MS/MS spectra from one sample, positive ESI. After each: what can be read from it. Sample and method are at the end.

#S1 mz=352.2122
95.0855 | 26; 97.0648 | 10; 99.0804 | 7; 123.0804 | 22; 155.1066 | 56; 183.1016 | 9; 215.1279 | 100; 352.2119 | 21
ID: Tentative composition C19H30NO5+. Estimated probability 0.68. tR 2.8 min.
Peak formulas, by exact mass: 352.2119 precursor; 215.1279 C11H19O4+; 183.1016 C10H15O3+; 155.1066 C9H15O2+; 123.0804 C8H11O+; 99.0804 C6H11O+; 97.0648 C6H9O+; 95.0855 C7H11+

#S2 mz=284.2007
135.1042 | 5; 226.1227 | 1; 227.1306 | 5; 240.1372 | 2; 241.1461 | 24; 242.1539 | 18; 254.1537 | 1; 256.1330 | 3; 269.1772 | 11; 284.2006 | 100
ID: Likely formula C19H25NO ([M+H]+, ion C19H26NO+). Estimated probability 0.92. tR 2.9 min.
Peak formulas, by exact mass: 284.2006 precursor; 269.1772 C18H23NO+•; 254.1537 C17H20NO+; 242.1539 C16H20NO+; 241.1461 C16H19NO+•; 227.1306 C15H17NO+•; 226.1227 C15H16NO+; 135.1042 C9H13N+•

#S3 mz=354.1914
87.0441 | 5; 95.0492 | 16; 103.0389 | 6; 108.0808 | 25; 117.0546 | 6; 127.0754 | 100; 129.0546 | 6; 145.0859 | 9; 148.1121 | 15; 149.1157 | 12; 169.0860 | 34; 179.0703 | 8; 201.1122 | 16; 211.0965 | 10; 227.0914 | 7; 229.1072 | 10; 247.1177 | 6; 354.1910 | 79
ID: Likely formula C18H27NO6 ([M+H]+, ion C18H28NO6+). Estimated probability 0.82. tR 2.9 min.
Peak formulas, by exact mass: 354.1910 precursor; 247.1177 C11H19O6+; 229.1072 C11H17O5+; 227.0914 C11H15O5+; 211.0965 C11H15O4+; 201.1122 C10H17O4+; 179.0703 C10H11O3+; 169.0860 C9H13O3+; 148.1121 C10H14N+; 145.0859 C7H13O3+; 129.0546 C6H9O3+; 127.0754 C7H11O2+; 117.0546 C5H9O3+; 108.0808 C7H10N+; 103.0389 C4H7O3+; 95.0492 C6H7O+; 87.0441 C4H7O2+

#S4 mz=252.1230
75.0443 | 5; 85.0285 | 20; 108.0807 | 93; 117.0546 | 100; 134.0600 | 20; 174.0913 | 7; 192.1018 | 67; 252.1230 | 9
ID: Likely formula C13H17NO4 ([M+H]+, ion C13H18NO4+). Class: Benzene and substituted derivatives. Estimated probability 0.99. tR 2.9 min.
Peak formulas, by exact mass: 252.1230 precursor; 192.1018 C11H14NO2+; 174.0913 C11H12NO+; 134.0600 C8H8NO+; 117.0546 C5H9O3+; 108.0807 C7H10N+; 85.0285 C4H5O2+; 75.0443 C3H7O2+
Ranked candidates for C13H17NO4 [M+H]+: 11% COC(=O)C(C)(O)CC(=O)Nc1ccc(C)cc1 (in silico); 89% not listed

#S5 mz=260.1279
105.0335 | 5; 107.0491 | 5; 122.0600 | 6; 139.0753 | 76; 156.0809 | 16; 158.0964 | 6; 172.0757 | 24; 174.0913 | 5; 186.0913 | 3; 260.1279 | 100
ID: Ion formula C15H18NO3+; adduct and structure open. Estimated probability 0.98. tR 2.9 min.
Peak formulas, by exact mass: 260.1279 precursor; 186.0913 C12H12NO+; 174.0913 C11H12NO+; 172.0757 C11H10NO+; 158.0964 C11H12N+; 156.0809 C11H10N+; 139.0753 C8H11O2+; 122.0600 C7H8NO+; 107.0491 C7H7O+; 105.0335 C7H5O+

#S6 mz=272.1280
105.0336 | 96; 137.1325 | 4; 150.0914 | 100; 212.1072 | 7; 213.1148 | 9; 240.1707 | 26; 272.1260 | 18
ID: Ion formula C16H18NO3+; adduct and structure open. Estimated probability 0.94. tR 2.9 min.
Peak formulas, by exact mass: 272.1260 precursor; 212.1072 C14H14NO+; 150.0914 C9H12NO+; 105.0336 C7H5O+
Ranked candidates for C16H17NO3 [M+H]+: 14% Tembamide, COc1ccc(C(O)CNC(=O)c2ccccc2)cc1; 86% not listed

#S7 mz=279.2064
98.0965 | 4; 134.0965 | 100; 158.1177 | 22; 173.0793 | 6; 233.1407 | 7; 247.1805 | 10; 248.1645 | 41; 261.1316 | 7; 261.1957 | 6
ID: Likely formula C16H26N2O2 ([M+H]+, ion C16H27N2O2+). Estimated probability 0.92. tR 2.9 min.
Peak formulas, by exact mass: 261.1957 C16H25N2O+; 248.1645 C15H22NO2+; 247.1805 C15H23N2O+; 158.1177 C8H16NO2+; 134.0965 C9H12N+; 98.0965 C6H12N+

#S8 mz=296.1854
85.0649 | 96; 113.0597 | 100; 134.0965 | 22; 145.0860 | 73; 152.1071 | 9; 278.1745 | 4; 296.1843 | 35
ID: Ion formula C16H26NO4+; adduct and structure open. Estimated probability 0.91. tR 2.9 min.
Peak formulas, by exact mass: 296.1843 precursor; 278.1745 C16H24NO3+; 152.1071 C9H14NO+; 145.0860 C7H13O3+; 134.0965 C9H12N+; 113.0597 C6H9O2+; 85.0649 C5H9O+

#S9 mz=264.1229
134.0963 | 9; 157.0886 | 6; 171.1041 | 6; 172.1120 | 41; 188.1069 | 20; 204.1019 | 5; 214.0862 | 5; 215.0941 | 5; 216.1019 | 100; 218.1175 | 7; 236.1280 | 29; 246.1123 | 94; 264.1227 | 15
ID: Likely formula C14H17NO4 ([M+H]+, ion C14H18NO4+). Estimated probability 0.91. tR 2.9 min.
Peak formulas, by exact mass: 264.1227 precursor; 246.1123 C14H16NO3+; 236.1280 C13H18NO3+; 218.1175 C13H16NO2+; 216.1019 C13H14NO2+; 214.0862 C13H12NO2+; 204.1019 C12H14NO2+; 188.1069 C12H14NO+; 172.1120 C12H14N+; 134.0963 C9H12N+

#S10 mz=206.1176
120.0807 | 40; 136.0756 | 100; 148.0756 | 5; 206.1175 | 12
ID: Likely formula C12H15NO2 ([M+H]+, ion C12H16NO2+). Class: Benzene and substituted derivatives. Estimated probability 0.92. tR 2.9 min.
Peak formulas, by exact mass: 206.1175 precursor; 148.0756 C9H10NO+; 136.0756 C8H10NO+; 120.0807 C8H10N+

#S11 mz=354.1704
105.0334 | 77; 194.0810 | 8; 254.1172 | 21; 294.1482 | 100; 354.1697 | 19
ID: Ion formula C21H24NO4+; adduct and structure open. Estimated probability 1.00. tR 2.9 min.
Peak formulas, by exact mass: 354.1697 precursor; 294.1482 C19H20NO2+; 254.1172 C16H16NO2+; 194.0810 C10H12NO3+; 105.0334 C7H5O+

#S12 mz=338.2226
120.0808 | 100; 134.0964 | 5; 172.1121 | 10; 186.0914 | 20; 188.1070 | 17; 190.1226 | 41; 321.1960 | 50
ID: Likely formula C21H27N3O ([M+H]+, ion C21H28N3O+). Estimated probability 0.85. tR 3.0 min.
Peak formulas, by exact mass: 321.1960 C21H25N2O+; 190.1226 C12H16NO+; 188.1070 C12H14NO+; 186.0914 C12H12NO+; 172.1121 C12H14N+; 134.0964 C9H12N+; 120.0808 C8H10N+

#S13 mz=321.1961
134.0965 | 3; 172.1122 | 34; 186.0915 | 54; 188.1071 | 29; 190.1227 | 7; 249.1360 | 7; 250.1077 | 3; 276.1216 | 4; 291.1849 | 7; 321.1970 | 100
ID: Ion formula C21H25N2O+; adduct and structure open. Estimated probability 0.96. tR 3.0 min.
Peak formulas, by exact mass: 321.1970 precursor; 291.1849 C20H23N2+; 190.1227 C12H16NO+; 188.1071 C12H14NO+; 186.0915 C12H12NO+; 172.1122 C12H14N+; 134.0965 C9H12N+

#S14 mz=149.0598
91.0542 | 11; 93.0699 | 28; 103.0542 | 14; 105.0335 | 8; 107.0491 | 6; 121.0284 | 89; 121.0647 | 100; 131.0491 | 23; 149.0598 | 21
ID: Ion formula C9H9O2+; adduct and structure open. Estimated probability 1.00. tR 3.0 min.
Peak formulas, by exact mass: 149.0598 precursor; 131.0491 C9H7O+; 121.0647 C8H9O+; 121.0284 C7H5O2+; 107.0491 C7H7O+; 105.0335 C7H5O+; 103.0542 C8H7+; 93.0699 C7H9+; 91.0542 C7H7+

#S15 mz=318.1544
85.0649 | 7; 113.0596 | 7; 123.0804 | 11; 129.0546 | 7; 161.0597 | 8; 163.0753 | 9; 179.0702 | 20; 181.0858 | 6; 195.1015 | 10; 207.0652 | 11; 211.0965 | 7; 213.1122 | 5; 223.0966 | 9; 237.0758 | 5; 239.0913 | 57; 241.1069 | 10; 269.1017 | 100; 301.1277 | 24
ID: Likely formula C14H20O7 ([M+NH4]+, ion C14H24NO7+). Estimated probability 1.00. tR 3.0 min.
Peak formulas, by exact mass: 301.1277 C14H21O7+; 269.1017 C13H17O6+; 241.1069 C12H17O5+; 239.0913 C12H15O5+; 237.0758 C12H13O5+; 223.0966 C12H15O4+; 213.1122 C11H17O4+; 211.0965 C11H15O4+; 207.0652 C11H11O4+; 195.1015 C11H15O3+; 181.0858 C10H13O3+; 163.0753 C10H11O2+; 161.0597 C10H9O2+; 129.0546 C6H9O3+; 123.0804 C8H11O+; 113.0596 C6H9O2+; 85.0649 C5H9O+

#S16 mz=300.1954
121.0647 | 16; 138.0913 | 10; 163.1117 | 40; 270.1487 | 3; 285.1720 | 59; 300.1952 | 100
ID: Likely formula C19H25NO2 ([M+H]+, ion C19H26NO2+). Estimated probability 0.82. tR 3.0 min.
Peak formulas, by exact mass: 300.1952 precursor; 285.1720 C18H23NO2+•; 270.1487 C17H20NO2+; 163.1117 C11H15O+; 138.0913 C8H12NO+; 121.0647 C8H9O+

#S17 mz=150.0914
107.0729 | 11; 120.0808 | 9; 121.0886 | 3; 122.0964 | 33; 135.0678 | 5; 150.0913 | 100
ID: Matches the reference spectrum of 4-(Dimethylamino)benzaldehyde. Formula C9H11NO, ion [M+H]+, structure c1cc(N(C)C)ccc1C=O. The spectrum does not separate it from N-(2,4-Dimethylphenyl)formamide (Cc1ccc(NC=O)c(C)c1). Class: Benzenoids / Benzene and substituted derivatives. tR 3.0 min.
Peak formulas, by exact mass: 150.0913 precursor; 135.0678 C8H9NO+•; 122.0964 C8H12N+; 120.0808 C8H10N+; 107.0729 C7H9N+•

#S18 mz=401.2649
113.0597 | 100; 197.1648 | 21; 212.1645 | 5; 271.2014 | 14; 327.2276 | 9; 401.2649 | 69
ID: Likely formula C20H36N2O6 ([M+H]+, ion C20H37N2O6+). Class: Carboxylic acids and derivatives. Estimated probability 0.98. tR 3.0 min.
Peak formulas, by exact mass: 401.2649 precursor; 327.2276 C17H31N2O4+; 271.2014 C14H27N2O3+; 212.1645 C12H22NO2+; 197.1648 C11H21N2O+; 113.0597 C6H9O2+

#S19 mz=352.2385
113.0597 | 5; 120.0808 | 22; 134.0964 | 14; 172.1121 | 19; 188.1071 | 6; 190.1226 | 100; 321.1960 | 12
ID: Likely formula C22H29N3O ([M+H]+, ion C22H30N3O+). Estimated probability 0.94. tR 3.1 min.
Peak formulas, by exact mass: 321.1960 C21H25N2O+; 190.1226 C12H16NO+; 188.1071 C12H14NO+; 172.1121 C12H14N+; 134.0964 C9H12N+; 120.0808 C8H10N+

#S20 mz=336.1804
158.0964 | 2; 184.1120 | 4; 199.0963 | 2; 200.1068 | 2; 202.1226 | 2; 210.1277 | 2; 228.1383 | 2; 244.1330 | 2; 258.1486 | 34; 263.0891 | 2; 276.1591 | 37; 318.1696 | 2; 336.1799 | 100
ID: Likely formula C18H25NO5 ([M+H]+, ion C18H26NO5+). Estimated probability 0.88. tR 3.1 min.
Peak formulas, by exact mass: 336.1799 precursor; 318.1696 C18H24NO4+; 276.1591 C16H22NO3+; 258.1486 C16H20NO2+; 244.1330 C15H18NO2+; 228.1383 C15H18NO+; 210.1277 C15H16N+; 202.1226 C13H16NO+; 200.1068 C13H14NO+; 199.0963 C10H15O4+; 184.1120 C13H14N+; 158.0964 C11H12N+
Ranked candidates for C18H25NO5 [M+H]+: 5% CC(=O)OC1C(CO)C=C2N3CCCC4C(=O)CC1C24C(O)CC3 (in silico); 4% CC(=O)OC1C2CC(=O)C3=CCCN4CCCC32C4(O)CC1(C)O; 4% CC(=O)OC1C(CO)C=C2N3CCCC24C(CC(O)C3)C(=O)CC14 (in silico); 87% not listed

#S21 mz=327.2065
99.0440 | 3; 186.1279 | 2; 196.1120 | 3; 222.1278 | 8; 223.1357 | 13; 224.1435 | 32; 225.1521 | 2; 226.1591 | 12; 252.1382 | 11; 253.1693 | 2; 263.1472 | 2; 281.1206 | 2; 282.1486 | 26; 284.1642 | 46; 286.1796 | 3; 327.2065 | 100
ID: Ion formula C20H27N2O2+; adduct and structure open. Estimated probability 0.96. tR 3.1 min.
Peak formulas, by exact mass: 327.2065 precursor; 286.1796 C18H24NO2+; 284.1642 C18H22NO2+; 282.1486 C18H20NO2+; 253.1693 C17H21N2+; 252.1382 C17H18NO+; 226.1591 C16H20N+; 224.1435 C16H18N+; 223.1357 C16H17N+•; 222.1278 C16H16N+; 196.1120 C14H14N+; 186.1279 C13H16N+; 99.0440 C5H7O2+

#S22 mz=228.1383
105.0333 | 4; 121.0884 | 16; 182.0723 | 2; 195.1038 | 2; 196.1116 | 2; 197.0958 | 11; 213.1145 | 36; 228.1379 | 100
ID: Likely formula C15H17NO ([M+H]+, ion C15H18NO+). Estimated probability 0.78. tR 3.1 min.
Peak formulas, by exact mass: 228.1379 precursor; 213.1145 C14H15NO+•; 197.0958 C14H13O+; 196.1116 C14H14N+; 121.0884 C8H11N+•; 105.0333 C7H5O+

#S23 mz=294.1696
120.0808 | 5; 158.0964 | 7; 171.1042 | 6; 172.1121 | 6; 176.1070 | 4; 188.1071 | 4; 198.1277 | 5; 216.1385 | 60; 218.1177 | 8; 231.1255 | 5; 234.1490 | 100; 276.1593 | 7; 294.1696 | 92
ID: Ion formula C16H24NO4+; adduct and structure open. Estimated probability 0.99. tR 3.1 min.
Peak formulas, by exact mass: 294.1696 precursor; 276.1593 C16H22NO3+; 234.1490 C14H20NO2+; 218.1177 C13H16NO2+; 216.1385 C14H18NO+; 198.1277 C14H16N+; 188.1071 C12H14NO+; 176.1070 C11H14NO+; 172.1121 C12H14N+; 158.0964 C11H12N+; 120.0808 C8H10N+

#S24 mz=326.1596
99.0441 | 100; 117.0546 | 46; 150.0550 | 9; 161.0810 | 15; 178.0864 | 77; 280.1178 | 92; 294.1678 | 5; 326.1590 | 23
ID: Likely formula C16H23NO6 ([M+H]+, ion C16H24NO6+). Class: Benzene and substituted derivatives. Estimated probability 0.91. tR 3.1 min.
Peak formulas, by exact mass: 326.1590 precursor; 280.1178 C14H18NO5+; 178.0864 C10H12NO2+; 161.0810 C7H13O4+; 150.0550 C8H8NO2+; 117.0546 C5H9O3+; 99.0441 C5H7O2+

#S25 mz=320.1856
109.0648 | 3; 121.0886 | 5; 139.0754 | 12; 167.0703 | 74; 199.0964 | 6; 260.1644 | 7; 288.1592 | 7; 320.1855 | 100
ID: Ion formula C18H26NO4+; adduct and structure open. Estimated probability 0.97. tR 3.2 min.
Peak formulas, by exact mass: 320.1855 precursor; 288.1592 C17H22NO3+; 260.1644 C16H22NO2+; 199.0964 C10H15O4+; 167.0703 C9H11O3+; 139.0754 C8H11O2+; 109.0648 C7H9O+

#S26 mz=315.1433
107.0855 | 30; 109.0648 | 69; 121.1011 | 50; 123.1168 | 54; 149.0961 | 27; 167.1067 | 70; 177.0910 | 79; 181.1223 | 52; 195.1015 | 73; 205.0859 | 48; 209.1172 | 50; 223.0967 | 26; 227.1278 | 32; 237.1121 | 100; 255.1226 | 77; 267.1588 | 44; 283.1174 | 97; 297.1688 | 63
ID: Likely formula C15H22O7 ([M+H]+, ion C15H23O7+). Estimated probability 0.88. tR 3.2 min.
Peak formulas, by exact mass: 283.1174 C14H19O6+; 255.1226 C13H19O5+; 237.1121 C13H17O4+; 227.1278 C12H19O4+; 223.0967 C12H15O4+; 209.1172 C12H17O3+; 205.0859 C12H13O3+; 195.1015 C11H15O3+; 181.1223 C11H17O2+; 177.0910 C11H13O2+; 167.1067 C10H15O2+; 149.0961 C10H13O+; 123.1168 C9H15+; 121.1011 C9H13+; 109.0648 C7H9O+; 107.0855 C8H11+

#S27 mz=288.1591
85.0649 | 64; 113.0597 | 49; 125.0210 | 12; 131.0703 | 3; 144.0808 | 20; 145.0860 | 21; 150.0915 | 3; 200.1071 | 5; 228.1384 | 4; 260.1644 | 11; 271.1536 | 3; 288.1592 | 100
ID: Ion formula C17H22NO3+; adduct and structure open. Estimated probability 1.00. tR 3.2 min.
Peak formulas, by exact mass: 288.1592 precursor; 260.1644 C16H22NO2+; 228.1384 C15H18NO+; 200.1071 C13H14NO+; 150.0915 C9H12NO+; 145.0860 C7H13O3+; 144.0808 C10H10N+; 131.0703 C6H11O3+; 113.0597 C6H9O2+; 85.0649 C5H9O+

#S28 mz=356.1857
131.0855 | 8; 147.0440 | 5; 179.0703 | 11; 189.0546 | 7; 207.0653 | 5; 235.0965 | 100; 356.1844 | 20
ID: Ion formula C21H26NO4+; adduct and structure open. Class: Benzene and substituted derivatives. Estimated probability 0.99. tR 3.3 min.
Peak formulas, by exact mass: 356.1844 precursor; 235.0965 C13H15O4+; 207.0653 C11H11O4+; 189.0546 C11H9O3+; 179.0703 C10H11O3+; 147.0440 C9H7O2+; 131.0855 C10H11+

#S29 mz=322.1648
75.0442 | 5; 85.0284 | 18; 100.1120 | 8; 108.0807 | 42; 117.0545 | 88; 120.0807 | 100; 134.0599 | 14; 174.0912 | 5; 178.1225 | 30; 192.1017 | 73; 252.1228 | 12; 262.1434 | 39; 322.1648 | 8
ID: Tentative composition C17H24NO5+. Estimated probability 0.80. tR 3.3 min.
Peak formulas, by exact mass: 322.1648 precursor; 262.1434 C15H20NO3+; 252.1228 C13H18NO4+; 192.1017 C11H14NO2+; 178.1225 C11H16NO+; 174.0912 C11H12NO+; 134.0599 C8H8NO+; 120.0807 C8H10N+; 117.0545 C5H9O3+; 108.0807 C7H10N+; 100.1120 C6H14N+; 85.0284 C4H5O2+; 75.0442 C3H7O2+

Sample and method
Organism or sample type: Homo sapiens
Acquired on: Q Exactive
Clinical group: no disease reported
Method: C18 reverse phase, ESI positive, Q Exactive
Material: tooth powder
Extract: methanol-water (1:1)
Project: phase2 1000 teeth
